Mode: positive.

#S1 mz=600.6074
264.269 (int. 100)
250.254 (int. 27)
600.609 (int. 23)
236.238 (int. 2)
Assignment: Best ion formula, uncertain: C41H78NO+. Another ion of the same compound would help confirm this. Observed at 24.9 min.
Peaks: m/z 600.609 precursor; m/z 264.269 C18H34N+; m/z 250.254 C17H32N+

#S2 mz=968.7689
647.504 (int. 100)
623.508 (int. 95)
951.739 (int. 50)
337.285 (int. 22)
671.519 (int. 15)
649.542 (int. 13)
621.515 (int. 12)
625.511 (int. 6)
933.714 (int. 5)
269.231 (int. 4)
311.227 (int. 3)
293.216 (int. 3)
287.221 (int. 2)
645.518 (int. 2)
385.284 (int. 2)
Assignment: Composition C63H102NO6+; not identified further. Observed at 26.2 min.
Peaks: m/z 649.542 C40H73O6+; m/z 647.504 C43H67O4+; m/z 623.508 C44H65NO+•

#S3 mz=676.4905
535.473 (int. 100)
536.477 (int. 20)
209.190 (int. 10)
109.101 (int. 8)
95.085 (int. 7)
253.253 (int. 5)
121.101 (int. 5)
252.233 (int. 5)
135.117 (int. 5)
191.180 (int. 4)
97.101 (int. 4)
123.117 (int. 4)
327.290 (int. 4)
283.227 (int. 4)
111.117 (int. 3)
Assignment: Level 3: PE 31:1 | C36H70NO8P | [M+H]+. Observed at 18.0 min.
Peaks: m/z 535.473 C34H63O4+ loss of C2H8NO4P; m/z 253.253 C17H33O+; m/z 252.233 C16H30NO+; m/z 209.190 C14H25O+; m/z 191.180 C14H23+; m/z 135.117 C10H15+; m/z 121.101 C9H13+; m/z 109.101 C8H13+; m/z 97.101 C7H13+; m/z 95.085 C7H11+

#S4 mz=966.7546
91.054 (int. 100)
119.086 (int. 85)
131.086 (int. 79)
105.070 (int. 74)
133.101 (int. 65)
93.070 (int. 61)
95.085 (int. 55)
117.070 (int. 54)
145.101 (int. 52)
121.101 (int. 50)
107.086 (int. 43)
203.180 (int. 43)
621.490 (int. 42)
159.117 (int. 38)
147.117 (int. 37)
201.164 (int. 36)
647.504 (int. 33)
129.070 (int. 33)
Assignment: Level 3: TG 60:13 | C63H96O6 | [M+NH4]+. Observed at 25.9 min.
Peaks: m/z 647.504 C43H67O4+; m/z 621.490 C41H65O4+; m/z 203.180 C15H23+; m/z 201.164 C15H21+; m/z 159.117 C12H15+; m/z 147.117 C11H15+; m/z 145.101 C11H13+; m/z 133.101 C10H13+; m/z 131.086 C10H11+; m/z 129.070 C10H9+; m/z 121.101 C9H13+; m/z 119.086 C9H11+; m/z 117.070 C9H9+; m/z 107.086 C8H11+; m/z 105.070 C8H9+; m/z 95.085 C7H11+; m/z 93.070 C7H9+; m/z 91.054 C7H7+

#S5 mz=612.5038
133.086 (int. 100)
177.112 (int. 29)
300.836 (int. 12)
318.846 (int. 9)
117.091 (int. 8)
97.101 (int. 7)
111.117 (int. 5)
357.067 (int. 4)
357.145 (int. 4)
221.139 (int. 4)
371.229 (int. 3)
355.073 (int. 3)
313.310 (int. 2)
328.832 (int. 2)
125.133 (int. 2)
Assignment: Ion C32H70NO9+, likely [M+NH4]+ of C32H66O9; structure open. Class: Organooxygen compounds. Observed at 10.4 min.
Peaks: m/z 117.091 C6H13O2+; m/z 111.117 C8H15+; m/z 97.101 C7H13+
Structure candidates for C32H66O9 [M+NH4]+, most likely first: CCCCCCCCCCCCCCCCOCCOCCOCCOCCOCCOCCOCCOCCO 50%; not listed 50%

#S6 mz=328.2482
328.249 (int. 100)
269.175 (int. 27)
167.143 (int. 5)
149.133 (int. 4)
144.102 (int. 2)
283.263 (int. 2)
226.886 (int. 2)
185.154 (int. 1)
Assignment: Composition C18H34NO4+; not identified further. Observed at 3.4 min.
Peaks: m/z 328.249 precursor; m/z 269.175 C15H25O4+ loss of C3H9N; m/z 167.143 C11H19O+ loss of C7H15NO3; m/z 149.133 C11H17+ loss of C7H17NO4; m/z 144.102 C7H14NO2+ loss of C11H20O2

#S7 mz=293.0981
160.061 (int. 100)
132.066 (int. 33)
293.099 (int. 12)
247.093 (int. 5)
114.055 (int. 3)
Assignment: [M+H]+ of C10H16N2O8: EDTA, O=C(O)CN(CCN(CC(=O)O)CC(=O)O)CC(=O)O. Observed at 2.1 min.
Peaks: m/z 293.099 precursor; m/z 247.093 C9H15N2O6+ loss of CH2O2; m/z 160.061 C6H10NO4+ (*CCN(CC(=O)O)CC(=O)O); m/z 132.066 C5H10NO3+ loss of C5H7NO5
Structure candidates for C10H16N2O8 [M+H]+, most likely first: EDTA, O=C(O)CN(CCN(CC(=O)O)CC(=O)O)CC(=O)O 94%; not listed 6%

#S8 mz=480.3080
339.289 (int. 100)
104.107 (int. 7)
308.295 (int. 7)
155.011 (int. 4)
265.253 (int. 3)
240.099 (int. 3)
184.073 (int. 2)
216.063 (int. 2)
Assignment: LPE 18:1, C23H46NO7P, [M+H]+; lysophosphatidylethanolamine by its class-specific fragments. Observed at 8.0 min.
Peaks: m/z 339.289 C21H39O3+ loss of C2H8NO4P; m/z 308.295 C20H38NO+ loss of C3H9O6P

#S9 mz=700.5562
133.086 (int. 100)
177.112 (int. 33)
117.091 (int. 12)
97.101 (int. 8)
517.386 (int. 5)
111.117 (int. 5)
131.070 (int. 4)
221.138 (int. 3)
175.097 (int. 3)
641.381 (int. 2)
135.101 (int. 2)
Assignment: Ion C36H78NO11+, likely [M+NH4]+ of C36H74O11; structure open. Class: Organooxygen compounds. Observed at 10.0 min.
Peaks: m/z 177.112 C8H17O4+; m/z 133.086 C6H13O3+; m/z 131.070 C6H11O3+; m/z 117.091 C6H13O2+; m/z 111.117 C8H15+; m/z 97.101 C7H13+
Structure candidates for C36H74O11 [M+NH4]+, most likely first: CCCCCCCCCCCCCCCCOCCOCCOCCOCCOCCOCCOCCOCCOCCOCCO 50%; not listed 50%

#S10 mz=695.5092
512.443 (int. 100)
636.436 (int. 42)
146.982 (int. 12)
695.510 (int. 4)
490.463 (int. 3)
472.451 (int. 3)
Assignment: Lipid SM 32:2;O2 (C37H73N2O6P, [M+Na]+); chains and positions are not fixed. Observed at 14.1 min.
Peaks: m/z 695.510 precursor; m/z 636.436 C34H64NNaO6P+ loss of C3H9N; m/z 512.443 C32H59NNaO2+ loss of C5H14NO4P; m/z 146.982 C2H5NaO4P+

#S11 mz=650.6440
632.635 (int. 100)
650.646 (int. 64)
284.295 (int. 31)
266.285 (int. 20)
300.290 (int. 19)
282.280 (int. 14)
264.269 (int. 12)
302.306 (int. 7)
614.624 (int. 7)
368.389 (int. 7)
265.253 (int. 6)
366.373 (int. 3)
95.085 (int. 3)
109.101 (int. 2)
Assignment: Composition C42H84NO3+; not identified further. Observed at 24.8 min.
Peaks: m/z 650.646 precursor; m/z 632.635 C42H82NO2+ loss of H2O; m/z 614.624 C42H80NO+ loss of 2 H2O; m/z 368.389 C24H50NO+; m/z 302.306 C18H40NO2+; m/z 300.290 C18H38NO2+; m/z 284.295 C18H38NO+; m/z 282.280 C18H36NO+; m/z 266.285 C18H36N+; m/z 265.253 C18H33O+; m/z 264.269 C18H34N+

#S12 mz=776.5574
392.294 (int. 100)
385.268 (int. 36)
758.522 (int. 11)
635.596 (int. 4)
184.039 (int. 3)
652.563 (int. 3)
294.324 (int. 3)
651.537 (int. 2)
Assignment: Lipid PE O-40:7 (C45H78NO7P, [M+H]+); chains and positions are not fixed. Observed at 21.6 min.
Peaks: m/z 758.522 C45H75O7P+•; m/z 392.294 C20H43NO4P+

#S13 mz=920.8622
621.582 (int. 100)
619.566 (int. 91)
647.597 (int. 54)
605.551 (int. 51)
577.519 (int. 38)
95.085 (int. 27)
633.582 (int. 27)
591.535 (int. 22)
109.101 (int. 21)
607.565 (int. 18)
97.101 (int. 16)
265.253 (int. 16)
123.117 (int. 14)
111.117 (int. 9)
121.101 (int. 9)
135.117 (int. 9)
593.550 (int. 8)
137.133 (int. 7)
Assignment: triacylglycerol; TG 55:1; C58H110O6; [M+NH4]+. Sum composition; the individual chains are not resolved. Observed at 29.6 min.
Peaks: m/z 647.597 C42H79O4+; m/z 633.582 C41H77O4+; m/z 621.582 C40H77O4+; m/z 619.566 C40H75O4+; m/z 607.565 C39H75O4+; m/z 605.551 C39H73O4+; m/z 593.550 C38H73O4+; m/z 591.535 C38H71O4+; m/z 577.519 C37H69O4+; m/z 265.253 C18H33O+; m/z 137.133 C10H17+; m/z 135.117 C10H15+; m/z 123.117 C9H15+; m/z 121.101 C9H13+; m/z 111.117 C8H15+; m/z 109.101 C8H13+; m/z 97.101 C7H13+; m/z 95.085 C7H11+

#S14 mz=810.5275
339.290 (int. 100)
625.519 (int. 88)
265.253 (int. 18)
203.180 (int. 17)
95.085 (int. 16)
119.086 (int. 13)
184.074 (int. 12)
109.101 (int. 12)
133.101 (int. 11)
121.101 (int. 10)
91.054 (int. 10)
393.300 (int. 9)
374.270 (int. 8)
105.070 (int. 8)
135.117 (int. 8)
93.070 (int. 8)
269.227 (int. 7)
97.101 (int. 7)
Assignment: [M+H]+ of PS 38:5, C44H76NO10P (rule-based lipid annotation). Observed at 15.6 min.
Peaks: m/z 393.300 C24H41O4+; m/z 374.270 C23H36NO3+; m/z 339.290 C21H39O3+; m/z 269.227 C20H29+; m/z 265.253 C18H33O+; m/z 203.180 C15H23+; m/z 135.117 C10H15+; m/z 133.101 C10H13+; m/z 121.101 C9H13+; m/z 119.086 C9H11+; m/z 109.101 C8H13+; m/z 105.070 C8H9+; m/z 97.101 C7H13+; m/z 95.085 C7H11+; m/z 93.070 C7H9+; m/z 91.054 C7H7+

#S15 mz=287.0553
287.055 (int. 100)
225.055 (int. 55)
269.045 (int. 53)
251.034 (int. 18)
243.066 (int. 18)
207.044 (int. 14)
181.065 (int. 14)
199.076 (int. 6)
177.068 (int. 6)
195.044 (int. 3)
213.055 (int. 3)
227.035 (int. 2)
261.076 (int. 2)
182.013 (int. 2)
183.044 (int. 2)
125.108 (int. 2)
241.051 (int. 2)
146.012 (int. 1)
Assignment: Level 4: C15H11O6+. Observed at 2.1 min.
Peaks: m/z 287.055 precursor; m/z 269.045 C15H9O5+ loss of H2O; m/z 243.066 C14H11O4+ loss of CO2; m/z 227.035 C13H7O4+ loss of C2H4O2; m/z 225.055 C14H9O3+ loss of CH2O3; m/z 213.055 C13H9O3+ loss of C2H2O3; m/z 199.076 C13H11O2+ loss of C2O4; m/z 195.044 C13H7O2+ loss of C2H4O4; m/z 181.065 C13H9O+ loss of C2H2O5

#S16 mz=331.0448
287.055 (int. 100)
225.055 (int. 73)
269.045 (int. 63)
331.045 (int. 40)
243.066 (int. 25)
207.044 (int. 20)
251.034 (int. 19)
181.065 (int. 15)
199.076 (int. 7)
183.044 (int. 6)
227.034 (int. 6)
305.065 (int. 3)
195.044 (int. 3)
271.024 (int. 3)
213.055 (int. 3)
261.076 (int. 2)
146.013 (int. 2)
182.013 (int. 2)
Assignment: Precursor ion composition C16H11O8+; no structure assigned. Observed at 2.3 min.
Peaks: m/z 331.045 precursor; m/z 287.055 C15H11O6+ loss of CO2; m/z 269.045 C15H9O5+ loss of CH2O3; m/z 243.066 C14H11O4+ loss of C2O4; m/z 227.034 C13H7O4+ loss of C3H4O4; m/z 225.055 C14H9O3+ loss of C2H2O5; m/z 199.076 C13H11O2+ loss of C3O6; m/z 183.044 C12H7O2+ loss of C4H4O6; m/z 181.065 C13H9O+ loss of C3H2O7

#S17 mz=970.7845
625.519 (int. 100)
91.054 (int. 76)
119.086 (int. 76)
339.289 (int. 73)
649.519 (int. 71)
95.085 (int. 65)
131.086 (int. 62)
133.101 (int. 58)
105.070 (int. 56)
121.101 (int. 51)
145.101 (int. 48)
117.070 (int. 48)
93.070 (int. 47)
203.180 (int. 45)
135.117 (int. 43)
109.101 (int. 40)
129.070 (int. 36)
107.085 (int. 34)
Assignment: Level 3: TG 60:11 | C63H100O6 | [M+NH4]+. Sum composition; the individual chains are not resolved. Observed at 26.7 min.
Peaks: m/z 649.519 C43H69O4+; m/z 625.519 C41H69O4+; m/z 339.289 C21H39O3+; m/z 203.180 C15H23+; m/z 145.101 C11H13+; m/z 135.117 C10H15+; m/z 133.101 C10H13+; m/z 131.086 C10H11+; m/z 129.070 C10H9+; m/z 121.101 C9H13+; m/z 119.086 C9H11+; m/z 117.070 C9H9+; m/z 109.101 C8H13+; m/z 107.085 C8H11+; m/z 105.070 C8H9+; m/z 95.085 C7H11+; m/z 93.070 C7H9+; m/z 91.054 C7H7+

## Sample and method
Species: Homo sapiens
Acquired on: LTQ Velos ETD
Sample: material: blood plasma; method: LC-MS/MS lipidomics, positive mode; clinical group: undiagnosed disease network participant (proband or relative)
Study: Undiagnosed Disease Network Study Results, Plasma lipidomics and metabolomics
